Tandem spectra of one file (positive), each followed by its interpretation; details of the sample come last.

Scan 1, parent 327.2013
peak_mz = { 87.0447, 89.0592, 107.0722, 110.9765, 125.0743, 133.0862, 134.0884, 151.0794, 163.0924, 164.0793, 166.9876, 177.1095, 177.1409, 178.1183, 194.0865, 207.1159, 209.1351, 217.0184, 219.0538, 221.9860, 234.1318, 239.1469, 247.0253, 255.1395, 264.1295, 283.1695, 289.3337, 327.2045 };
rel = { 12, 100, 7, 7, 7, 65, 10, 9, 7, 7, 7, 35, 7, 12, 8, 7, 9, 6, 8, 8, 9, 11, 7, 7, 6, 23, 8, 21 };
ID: heptaethylene glycol, OCCOCCOCCOCCOCCOCCOCCO; C14H30O8, [M+H]+. No standard was run. Class: Organooxygen compounds. It comes off at 34 s.
Annotated peaks: 327.2045 precursor; 133.0862 C6H13O3+; 89.0592 C4H9O2+; 87.0447 C4H7O2+
Chance of each structure for C14H30O8 [M+H]+: heptaethylene glycol, OCCOCCOCCOCCOCCOCCOCCO: 1.00; other: 0.00

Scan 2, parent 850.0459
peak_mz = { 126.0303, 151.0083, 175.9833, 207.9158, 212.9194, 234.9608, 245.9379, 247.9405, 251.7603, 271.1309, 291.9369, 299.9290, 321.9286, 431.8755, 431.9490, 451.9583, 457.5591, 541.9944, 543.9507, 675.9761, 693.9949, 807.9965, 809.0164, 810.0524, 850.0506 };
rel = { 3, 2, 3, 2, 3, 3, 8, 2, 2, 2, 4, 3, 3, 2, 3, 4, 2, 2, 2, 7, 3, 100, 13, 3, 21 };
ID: Unassigned. It comes off at 64 s.

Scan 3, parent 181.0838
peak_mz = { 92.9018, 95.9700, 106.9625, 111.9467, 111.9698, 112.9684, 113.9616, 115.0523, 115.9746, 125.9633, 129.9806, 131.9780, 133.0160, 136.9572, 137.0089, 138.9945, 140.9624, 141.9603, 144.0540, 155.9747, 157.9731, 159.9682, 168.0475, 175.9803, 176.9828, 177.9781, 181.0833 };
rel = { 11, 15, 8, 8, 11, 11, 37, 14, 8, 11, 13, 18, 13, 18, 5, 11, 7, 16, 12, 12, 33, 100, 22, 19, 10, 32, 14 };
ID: Unknown. It comes off at 78 s.

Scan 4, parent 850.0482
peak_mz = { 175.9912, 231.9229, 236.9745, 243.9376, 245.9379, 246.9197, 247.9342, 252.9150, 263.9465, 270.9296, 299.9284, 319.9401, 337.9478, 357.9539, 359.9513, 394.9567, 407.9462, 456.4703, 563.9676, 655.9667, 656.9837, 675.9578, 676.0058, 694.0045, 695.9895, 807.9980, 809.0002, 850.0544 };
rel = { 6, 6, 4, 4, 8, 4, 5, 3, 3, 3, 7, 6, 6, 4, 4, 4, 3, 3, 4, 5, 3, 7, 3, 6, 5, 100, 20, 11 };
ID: No confident match or formula. It comes off at 88 s.

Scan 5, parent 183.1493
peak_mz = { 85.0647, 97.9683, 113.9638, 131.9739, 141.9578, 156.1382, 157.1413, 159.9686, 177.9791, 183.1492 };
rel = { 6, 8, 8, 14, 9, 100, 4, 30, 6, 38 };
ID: C10H19N2O+; most likely C10H18N2O as [M+H]+. No structure assigned. It comes off at 90 s.
Annotated peaks: 183.1492 precursor; 156.1382 C9H18NO+; 85.0647 C5H9O+

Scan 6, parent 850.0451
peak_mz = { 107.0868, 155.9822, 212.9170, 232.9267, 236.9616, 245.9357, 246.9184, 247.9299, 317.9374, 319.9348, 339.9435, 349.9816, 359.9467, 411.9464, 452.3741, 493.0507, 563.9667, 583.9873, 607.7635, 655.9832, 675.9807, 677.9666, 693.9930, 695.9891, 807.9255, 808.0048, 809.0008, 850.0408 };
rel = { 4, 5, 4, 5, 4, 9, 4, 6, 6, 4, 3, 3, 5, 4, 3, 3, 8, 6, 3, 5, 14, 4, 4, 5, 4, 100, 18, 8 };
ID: No confident match or formula. It comes off at 125 s.

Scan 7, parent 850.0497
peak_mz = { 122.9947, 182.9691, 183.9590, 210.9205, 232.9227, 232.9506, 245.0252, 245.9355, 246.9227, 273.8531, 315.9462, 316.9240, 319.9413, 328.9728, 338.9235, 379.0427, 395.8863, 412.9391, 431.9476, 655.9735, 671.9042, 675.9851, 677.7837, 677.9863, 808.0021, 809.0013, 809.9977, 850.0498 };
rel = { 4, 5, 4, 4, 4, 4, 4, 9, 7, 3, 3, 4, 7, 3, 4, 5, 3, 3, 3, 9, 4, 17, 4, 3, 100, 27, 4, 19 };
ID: No annotation. It comes off at 126 s.

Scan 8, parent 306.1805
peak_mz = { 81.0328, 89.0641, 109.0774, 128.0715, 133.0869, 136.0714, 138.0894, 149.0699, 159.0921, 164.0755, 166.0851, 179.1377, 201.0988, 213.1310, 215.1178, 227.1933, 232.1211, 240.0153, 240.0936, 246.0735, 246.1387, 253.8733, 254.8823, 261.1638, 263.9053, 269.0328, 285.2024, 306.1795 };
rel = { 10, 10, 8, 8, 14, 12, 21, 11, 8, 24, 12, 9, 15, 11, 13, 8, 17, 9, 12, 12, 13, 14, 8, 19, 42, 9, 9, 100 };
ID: No confident match or formula. It comes off at 134 s.

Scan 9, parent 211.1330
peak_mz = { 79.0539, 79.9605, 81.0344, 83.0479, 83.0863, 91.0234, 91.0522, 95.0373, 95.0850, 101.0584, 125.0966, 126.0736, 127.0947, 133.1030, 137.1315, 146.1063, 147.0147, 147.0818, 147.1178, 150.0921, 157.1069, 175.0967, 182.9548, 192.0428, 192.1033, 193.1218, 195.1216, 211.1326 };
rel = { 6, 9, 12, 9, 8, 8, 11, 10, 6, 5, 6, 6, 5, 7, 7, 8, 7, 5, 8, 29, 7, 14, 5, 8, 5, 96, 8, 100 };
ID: Composition C12H19O3+; not identified further. It comes off at 158 s.
Annotated peaks: 211.1326 precursor; 193.1218 C12H17O2+; 137.1315 C10H17+; 125.0966 C8H13O+; 95.0850 C7H11+; 83.0863 C6H11+; 79.0539 C6H7+

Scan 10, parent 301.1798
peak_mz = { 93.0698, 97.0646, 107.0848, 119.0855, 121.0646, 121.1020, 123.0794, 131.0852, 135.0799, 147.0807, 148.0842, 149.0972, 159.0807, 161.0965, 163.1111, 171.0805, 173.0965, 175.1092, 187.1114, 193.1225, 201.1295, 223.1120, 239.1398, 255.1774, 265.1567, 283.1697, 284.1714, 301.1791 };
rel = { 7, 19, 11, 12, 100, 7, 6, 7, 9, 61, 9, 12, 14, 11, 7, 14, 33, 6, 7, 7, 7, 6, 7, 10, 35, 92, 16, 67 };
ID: C19H25O3+; most likely C19H24O3 as [M+H]+. No structure assigned. Class: Steroids and steroid derivatives. It comes off at 164 s.
Annotated peaks: 301.1791 precursor; 283.1697 C19H23O2+; 223.1120 C16H15O+; 193.1225 C12H17O2+; 187.1114 C13H15O+; 173.0965 C12H13O+; 171.0805 C12H11O+; 163.1111 C11H15O+; 161.0965 C11H13O+; 159.0807 C11H11O+; 147.0807 C10H11O+; 135.0799 C9H11O+; 131.0852 C10H11+; 123.0794 C8H11O+; 121.0646 C8H9O+; 119.0855 C9H11+; 107.0848 C8H11+; 97.0646 C6H9O+; 93.0698 C7H9+
Chance of each structure for C19H24O3 [M+H]+: CC12C=CC(=O)C=C1CCC1C2C(O)CC2(C)C(=O)CCC12: 0.15; CC12C=CC(=O)CC1=CC(O)C1C2CCC2(C)C(=O)CCC12: 0.04; CC12C=CC(=O)C=C1CCC1C2CC(O)C2(C)C(=O)CCC12: 0.03; 14-Hydroxyandrosta-1,4-diene-3,17-dione, CC12C=CC(=O)C=C1CCC1C2CCC2(C)C(=O)CCC12O: 0.03; other: 0.75

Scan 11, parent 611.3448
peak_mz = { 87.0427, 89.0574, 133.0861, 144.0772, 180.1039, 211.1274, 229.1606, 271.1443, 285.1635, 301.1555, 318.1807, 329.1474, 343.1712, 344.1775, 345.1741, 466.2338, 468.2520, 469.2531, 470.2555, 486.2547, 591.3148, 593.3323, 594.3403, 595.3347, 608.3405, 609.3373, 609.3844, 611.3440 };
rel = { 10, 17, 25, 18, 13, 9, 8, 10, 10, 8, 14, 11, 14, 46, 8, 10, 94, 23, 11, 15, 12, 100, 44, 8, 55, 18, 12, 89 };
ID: C33H47N4O7+; most likely C33H46N4O7 as [M+H]+. No structure assigned. Class: Tetrapyrroles and derivatives. It comes off at 168 s.
Annotated peaks: 611.3440 precursor; 594.3403 C33H46N4O6+•; 593.3323 C33H45N4O6+; 468.2520 C31H34NO3+; 466.2338 C26H32N3O5+; 344.1775 C24H24O2+•; 329.1474 C15H23NO7+•; 318.1807 C17H24N3O3+; 285.1635 C22H21+; 271.1443 C16H19N2O2+; 144.0772 C5H10N3O2+

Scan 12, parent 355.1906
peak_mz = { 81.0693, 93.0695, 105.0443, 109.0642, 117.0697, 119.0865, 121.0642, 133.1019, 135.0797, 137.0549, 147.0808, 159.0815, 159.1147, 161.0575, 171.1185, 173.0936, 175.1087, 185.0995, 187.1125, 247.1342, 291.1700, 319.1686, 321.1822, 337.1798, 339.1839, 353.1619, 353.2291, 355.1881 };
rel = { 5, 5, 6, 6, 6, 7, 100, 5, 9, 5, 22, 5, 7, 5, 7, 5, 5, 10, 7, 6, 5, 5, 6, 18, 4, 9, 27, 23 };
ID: Composition C22H27O4+; not identified further. It comes off at 185 s.
Annotated peaks: 355.1881 precursor; 337.1798 C22H25O3+; 319.1686 C22H23O2+; 187.1125 C13H15O+; 147.0808 C10H11O+; 135.0797 C9H11O+; 133.1019 C10H13+; 121.0642 C8H9O+; 117.0697 C9H9+; 109.0642 C7H9O+; 93.0695 C7H9+; 81.0693 C6H9+
Chance of each structure: meprednisone, CC1CC2C3CCC4=CC(=O)C=CC4(C)C3C(=O)CC2(C)C1(O)C(=O)CO as [M+H-H2O]+: 0.10; Prednylidene, C=C1CC2C3CCC4=CC(=O)C=CC4(C)C3C(O)CC2(C)C1(O)C(=O)CO as [M+H-H2O]+: 0.08; CC12C=CC(=O)C=C1CCC1C2C(=O)CC2(C)C(=CCC(=O)O)CCC12 as [M+H]+: 0.05; other: 0.77

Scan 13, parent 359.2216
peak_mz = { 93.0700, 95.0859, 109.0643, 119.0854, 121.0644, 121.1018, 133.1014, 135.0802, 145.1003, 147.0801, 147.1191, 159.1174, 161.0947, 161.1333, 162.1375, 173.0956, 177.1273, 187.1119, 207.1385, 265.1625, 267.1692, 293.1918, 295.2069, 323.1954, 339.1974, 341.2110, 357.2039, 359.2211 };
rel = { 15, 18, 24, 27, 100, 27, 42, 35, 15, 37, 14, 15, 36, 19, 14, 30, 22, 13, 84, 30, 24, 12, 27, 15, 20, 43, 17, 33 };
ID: C22H31O4+; most likely C22H30O4 as [M+H]+. No structure assigned. It comes off at 187 s.
Annotated peaks: 359.2211 precursor; 341.2110 C22H29O3+; 207.1385 C13H19O2+; 187.1119 C13H15O+; 177.1273 C12H17O+; 173.0956 C12H13O+; 161.1333 C12H17+; 159.1174 C12H15+; 147.0801 C10H11O+; 145.1003 C11H13+; 135.0802 C9H11O+; 133.1014 C10H13+; 121.1018 C9H13+; 121.0644 C8H9O+; 119.0854 C9H11+; 109.0643 C7H9O+; 95.0859 C7H11+; 93.0700 C7H9+
Chance of each structure for C22H30O4 [M+H]+: CC1CC2C3CCC4=CC(=O)C=CC4(C)C3CCC2(C)C1C(=O)C(O)O: 0.09; CC1CC2C3CCC4=CC(=O)C=CC4(C)C3CCC2(C)C1(O)C(=O)CO: 0.08; 9alpha-hydroxy-3-oxo-23,24-bisnorchola-1,4-dien-22-oate, CC(C(=O)O)C1CCC2C3CCC4=CC(=O)C=CC4(C)C3(O)CCC12C: 0.07; CC12C=CC(=O)C=C1CCC1C2CCC2(C)C1CC(CO)C2C(=O)CO: 0.04; CC(O)C(=O)C1(O)CCC2C3CCC4=CC(=O)C=CC4(C)C3CCC21C: 0.03; other: 0.69

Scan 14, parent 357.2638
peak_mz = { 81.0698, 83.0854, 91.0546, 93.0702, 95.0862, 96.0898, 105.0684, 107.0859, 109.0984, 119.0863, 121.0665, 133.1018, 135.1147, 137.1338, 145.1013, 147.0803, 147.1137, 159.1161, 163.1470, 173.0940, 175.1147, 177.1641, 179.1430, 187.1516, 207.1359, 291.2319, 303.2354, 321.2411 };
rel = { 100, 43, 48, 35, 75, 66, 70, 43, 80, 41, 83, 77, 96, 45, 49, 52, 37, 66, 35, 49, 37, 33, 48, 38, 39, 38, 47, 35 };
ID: Composition C20H37O5+; not identified further. It comes off at 188 s.
Annotated peaks: 321.2411 C20H33O3+; 291.2319 C19H31O2+; 179.1430 C12H19O+; 177.1641 C13H21+; 163.1470 C12H19+; 159.1161 C12H15+; 147.0803 C10H11O+; 145.1013 C11H13+; 133.1018 C10H13+; 119.0863 C9H11+; 107.0859 C8H11+; 95.0862 C7H11+; 93.0702 C7H9+; 91.0546 C7H7+; 83.0854 C6H11+; 81.0698 C6H9+

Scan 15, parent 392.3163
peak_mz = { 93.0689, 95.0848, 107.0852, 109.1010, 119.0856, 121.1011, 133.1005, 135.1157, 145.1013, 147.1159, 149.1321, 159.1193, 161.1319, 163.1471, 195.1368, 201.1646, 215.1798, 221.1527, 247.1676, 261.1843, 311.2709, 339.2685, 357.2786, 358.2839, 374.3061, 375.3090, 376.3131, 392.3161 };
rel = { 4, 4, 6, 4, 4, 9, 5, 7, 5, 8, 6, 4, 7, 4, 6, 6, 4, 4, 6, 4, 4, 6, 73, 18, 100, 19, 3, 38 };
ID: Composition C24H42NO3+; not identified further. Class: Steroids and steroid derivatives. It comes off at 200 s.
Annotated peaks: 392.3161 precursor; 374.3061 C24H40NO2+; 357.2786 C24H37O2+; 339.2685 C24H35O+; 261.1843 C17H25O2+; 195.1368 C12H19O2+; 161.1319 C12H17+; 149.1321 C11H17+; 147.1159 C11H15+; 145.1013 C11H13+; 135.1157 C10H15+; 133.1005 C10H13+; 121.1011 C9H13+; 109.1010 C8H13+; 107.0852 C8H11+

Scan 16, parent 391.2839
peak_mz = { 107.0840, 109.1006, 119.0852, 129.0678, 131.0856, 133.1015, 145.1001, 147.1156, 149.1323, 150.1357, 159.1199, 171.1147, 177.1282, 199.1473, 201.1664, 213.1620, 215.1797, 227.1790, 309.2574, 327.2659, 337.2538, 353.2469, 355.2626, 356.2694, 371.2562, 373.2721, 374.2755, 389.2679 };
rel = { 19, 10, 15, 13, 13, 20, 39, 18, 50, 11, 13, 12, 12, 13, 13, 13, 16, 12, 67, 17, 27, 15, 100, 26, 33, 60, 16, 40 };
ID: C24H39O4+; most likely C24H38O4 as [M+H]+. No structure assigned. Class: Steroids and steroid derivatives. It comes off at 215 s.
Annotated peaks: 373.2721 C24H37O3+; 356.2694 C24H36O2+•; 355.2626 C24H35O2+; 309.2574 C23H33+; 227.1790 C17H23+; 215.1797 C16H23+; 199.1473 C15H19+; 149.1323 C11H17+; 145.1001 C11H13+; 133.1015 C10H13+; 131.0856 C10H11+; 119.0852 C9H11+; 109.1006 C8H13+
Chance of each structure for C24H38O4 [M+H]+: 12-Ketolithocholic acid, CC(CCC(=O)O)C1CCC2C3CCC4CC(O)CCC4(C)C3CC(=O)C12C: 0.20; 3beta-Hydroxy-11-oxo-5beta-cholan-24-oic Acid, CC(CCC(=O)O)C1CCC2C3CCC4CC(O)CCC4(C)C3C(=O)CC12C: 0.06; 3a,7k-chenodeoxy-cholic-acid, CC(CCC(=O)O)C1CCC2C3C(=O)CC4CC(O)CCC4(C)C3CCC12C: 0.06; 7beta-Hydroxy-12-oxo-5beta-cholan-24-oic Acid, CC(CCC(=O)O)C1CCC2C3C(O)CC4CCCCC4(C)C3CC(=O)C12C: 0.03; other: 0.65

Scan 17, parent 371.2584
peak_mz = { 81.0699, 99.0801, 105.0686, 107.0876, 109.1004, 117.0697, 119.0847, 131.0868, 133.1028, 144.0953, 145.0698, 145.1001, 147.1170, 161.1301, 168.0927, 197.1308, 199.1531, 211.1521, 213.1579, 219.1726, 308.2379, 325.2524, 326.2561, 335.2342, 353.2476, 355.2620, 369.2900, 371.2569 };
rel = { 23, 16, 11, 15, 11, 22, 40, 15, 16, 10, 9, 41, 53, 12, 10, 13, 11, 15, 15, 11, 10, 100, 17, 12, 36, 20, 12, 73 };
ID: Composition C24H35O3+; not identified further. Class: Steroids and steroid derivatives. It comes off at 219 s.
Annotated peaks: 371.2569 precursor; 353.2476 C24H33O2+; 325.2524 C23H33O+; 168.0927 C13H12+•; 147.1170 C11H15+; 145.1001 C11H13+; 119.0847 C9H11+; 117.0697 C9H9+; 109.1004 C8H13+; 99.0801 C6H11O+; 81.0699 C6H9+
Chance of each structure: 3,12-Diketocholanic acid, CC(CCC(=O)O)C1CCC2C3CCC4CC(=O)CCC4(C)C3CC(=O)C12C as [M+H-H2O]+: 0.38; 3-alpha-7-beta-12-keto, CC(CCC(=O)O)C1CCC2C3C(O)CC4CC(O)CCC4(C)C3CC(=O)C12C as [M+H-2H2O]+: 0.03; other: 0.59

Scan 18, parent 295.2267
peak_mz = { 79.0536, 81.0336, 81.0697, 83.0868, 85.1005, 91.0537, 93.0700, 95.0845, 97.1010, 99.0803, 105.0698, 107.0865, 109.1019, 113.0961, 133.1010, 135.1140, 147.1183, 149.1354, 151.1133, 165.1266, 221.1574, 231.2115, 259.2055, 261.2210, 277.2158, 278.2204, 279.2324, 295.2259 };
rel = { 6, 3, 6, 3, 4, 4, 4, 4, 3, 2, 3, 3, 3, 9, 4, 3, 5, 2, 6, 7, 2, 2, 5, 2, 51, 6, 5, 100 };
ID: Composition C18H31O3+; not identified further. It comes off at 225 s.
Annotated peaks: 295.2259 precursor; 277.2158 C18H29O2+; 259.2055 C18H27O+; 165.1266 C11H17O+; 133.1010 C10H13+; 113.0961 C7H13O+; 109.1019 C8H13+; 105.0698 C8H9+; 99.0803 C6H11O+; 97.1010 C7H13+; 95.0845 C7H11+; 93.0700 C7H9+; 91.0537 C7H7+; 85.1005 C6H13+; 81.0697 C6H9+; 81.0336 C5H5O+; 79.0536 C6H7+

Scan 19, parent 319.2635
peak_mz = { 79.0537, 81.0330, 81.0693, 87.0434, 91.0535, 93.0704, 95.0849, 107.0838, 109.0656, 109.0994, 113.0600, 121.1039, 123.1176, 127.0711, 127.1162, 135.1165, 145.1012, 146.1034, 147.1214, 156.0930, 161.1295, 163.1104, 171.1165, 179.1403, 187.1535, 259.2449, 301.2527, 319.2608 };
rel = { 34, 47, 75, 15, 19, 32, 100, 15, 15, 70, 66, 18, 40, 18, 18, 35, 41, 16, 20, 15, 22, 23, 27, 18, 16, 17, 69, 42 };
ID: Composition C21H35O2+; not identified further. It comes off at 233 s.
Annotated peaks: 319.2608 precursor; 301.2527 C21H33O+; 171.1165 C13H15+; 156.0930 C12H12+•; 145.1012 C11H13+; 135.1165 C10H15+; 123.1176 C9H15+; 113.0600 C6H9O2+; 109.0656 C7H9O+; 95.0849 C7H11+; 93.0704 C7H9+; 91.0535 C7H7+; 87.0434 C4H7O2+; 81.0693 C6H9+; 81.0330 C5H5O+; 79.0537 C6H7+
Chance of each structure for C21H34O2 [M+H]+: CC(=O)OC1CCC2C3CCC4CCCCC4(C)C3CCC12C: 0.14; 3alpha-hydroxy-5alpha-pregnan-20-one, CC(=O)C1CCC2C3CCC4CC(O)CCC4(C)C3CCC12C: 0.11; 1-Hydroxy-2,5,12,15-heneicosatetraen-4-one, CCCCCC=CCC=CCCCCCC=CC(=O)C=CCO: 0.08; other: 0.67

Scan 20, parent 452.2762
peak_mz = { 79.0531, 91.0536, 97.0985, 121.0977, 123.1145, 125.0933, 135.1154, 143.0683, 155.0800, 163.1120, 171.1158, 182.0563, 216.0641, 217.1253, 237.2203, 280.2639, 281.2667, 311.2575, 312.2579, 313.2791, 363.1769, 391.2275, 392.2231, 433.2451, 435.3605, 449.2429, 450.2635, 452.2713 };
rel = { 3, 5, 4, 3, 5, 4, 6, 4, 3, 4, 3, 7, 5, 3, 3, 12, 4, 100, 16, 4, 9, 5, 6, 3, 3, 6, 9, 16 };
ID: lysophosphatidylethanolamine; LPE 16:1; C21H42NO7P; [M+H]+. Double-bond position and branching are not determined. It comes off at 240 s.
Annotated peaks: 452.2713 precursor; 311.2575 C19H35O3+; 280.2639 C18H34NO+; 91.0536 C7H7+

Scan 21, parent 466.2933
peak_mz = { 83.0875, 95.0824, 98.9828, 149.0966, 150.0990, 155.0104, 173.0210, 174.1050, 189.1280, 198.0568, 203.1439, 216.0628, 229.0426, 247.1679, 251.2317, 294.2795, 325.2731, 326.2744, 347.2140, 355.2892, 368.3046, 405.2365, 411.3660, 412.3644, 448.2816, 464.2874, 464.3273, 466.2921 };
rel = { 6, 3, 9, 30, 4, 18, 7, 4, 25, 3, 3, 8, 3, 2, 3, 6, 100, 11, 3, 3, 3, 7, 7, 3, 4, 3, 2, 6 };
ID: LPE 17:1, C22H44NO7P, [M+H]+; lysophosphatidylethanolamine by its class-specific fragments. It comes off at 252 s.
Annotated peaks: 448.2816 C22H43NO6P+; 325.2731 C20H37O3+; 294.2795 C19H36NO+; 216.0628 C5H15NO6P+; 189.1280 C13H17O+; 173.0210 C3H10O6P+; 155.0104 C3H8O5P+; 149.0966 C10H13O+

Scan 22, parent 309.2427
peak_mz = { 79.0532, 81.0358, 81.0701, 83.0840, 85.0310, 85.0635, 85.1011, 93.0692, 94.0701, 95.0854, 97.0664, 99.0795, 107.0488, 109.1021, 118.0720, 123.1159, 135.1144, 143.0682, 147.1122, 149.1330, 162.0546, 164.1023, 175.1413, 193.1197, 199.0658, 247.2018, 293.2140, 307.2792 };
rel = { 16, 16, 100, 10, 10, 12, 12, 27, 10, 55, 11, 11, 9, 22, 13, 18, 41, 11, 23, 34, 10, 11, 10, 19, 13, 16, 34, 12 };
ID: Composition C19H33O3+; not identified further. It comes off at 258 s.
Annotated peaks: 149.1330 C11H17+; 123.1159 C9H15+; 107.0488 C7H7O+; 99.0795 C6H11O+; 95.0854 C7H11+; 93.0692 C7H9+; 85.1011 C6H13+; 81.0701 C6H9+; 79.0532 C6H7+

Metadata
Species: Homo sapiens
Acquired on: maXis
Preparation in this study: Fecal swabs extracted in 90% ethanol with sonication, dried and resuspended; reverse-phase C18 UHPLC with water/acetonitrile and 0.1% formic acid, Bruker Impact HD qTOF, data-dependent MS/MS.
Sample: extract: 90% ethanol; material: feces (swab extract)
Study: AMG 500 09202016
Repository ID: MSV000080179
